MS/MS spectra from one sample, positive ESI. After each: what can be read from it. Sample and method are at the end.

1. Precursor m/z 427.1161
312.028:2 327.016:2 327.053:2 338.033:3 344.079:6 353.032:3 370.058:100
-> [M+H]+ of C21H19ClN4O4: Lenvatinib, COc1cc2nccc(Oc3ccc(NC(=O)NC4CC4)c(Cl)c3)c2cc1C(N)=O. Class: Benzene and substituted derivatives. (p = 0.91).
Assigned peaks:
- m/z 370.058 C18H13ClN3O4+ (C3H7N lost)
- m/z 344.079 C17H15ClN3O3+ (C4H5NO lost)
Possible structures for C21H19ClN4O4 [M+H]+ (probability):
- Lenvatinib, COc1cc2nccc(Oc3ccc(NC(=O)NC4CC4)c(Cl)c3)c2cc1C(N)=O, p=91%
- other, p=9%

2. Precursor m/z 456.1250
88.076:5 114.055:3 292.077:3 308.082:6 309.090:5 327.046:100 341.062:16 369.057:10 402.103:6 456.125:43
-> [M+H]+ of C22H22ClN5O2S: Apafant, Cc1nnc2n1-c1sc(CCC(=O)N3CCOCC3)cc1C(c1ccccc1Cl)=NC2. Class: Benzodiazepines. (p = 0.98).
Assigned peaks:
- m/z 456.125 C22H23ClN5O2S+ (precursor)
- m/z 402.103 C20H21ClN3O2S+ (C2H2N2 lost)
- m/z 369.057 C18H14ClN4OS+ (C4H9NO lost)
- m/z 341.062 C17H14ClN4S+ (C5H9NO2 lost)
- m/z 327.046 C16H12ClN4S+ (C6H11NO2 lost)
- m/z 309.090 C17H14ClN4+ (C5H9NO2S lost)
- m/z 88.076 C4H10NO+
Possible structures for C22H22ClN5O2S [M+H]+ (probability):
- Apafant, Cc1nnc2n1-c1sc(CCC(=O)N3CCOCC3)cc1C(c1ccccc1Cl)=NC2, p=98%
- other, p=2%

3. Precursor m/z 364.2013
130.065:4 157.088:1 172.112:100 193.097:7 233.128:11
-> [M+H]+ of C22H25N3O2: Bucindolol, CC(C)(Cc1c[nH]c2ccccc12)NCC(O)COc1ccccc1C#N. Class: Indoles and derivatives. (p = 1.00).
Assigned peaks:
- m/z 233.128 C13H17N2O2+ (C9H9N lost)
- m/z 193.097 C10H13N2O2+ (C12H13N lost)
- m/z 172.112 C12H14N+ (C10H12N2O2 lost)
Possible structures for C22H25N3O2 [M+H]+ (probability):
- Bucindolol, CC(C)(Cc1c[nH]c2ccccc12)NCC(O)COc1ccccc1C#N, p=100%
- other, p=0%

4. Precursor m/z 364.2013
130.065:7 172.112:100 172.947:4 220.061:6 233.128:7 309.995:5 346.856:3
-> [M+H]+ of C22H25N3O2: Bucindolol, CC(C)(Cc1c[nH]c2ccccc12)NCC(O)COc1ccccc1C#N. Class: Indoles and derivatives. (p = 0.99).
Assigned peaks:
- m/z 233.128 C13H17N2O2+ (C9H9N lost)
- m/z 172.112 C12H14N+ (C10H12N2O2 lost)
- m/z 130.065 C9H8N+ indolylmethyl (quinolinium)
Possible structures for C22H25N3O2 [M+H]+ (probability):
- Bucindolol, CC(C)(Cc1c[nH]c2ccccc12)NCC(O)COc1ccccc1C#N, p=99%
- other, p=1%
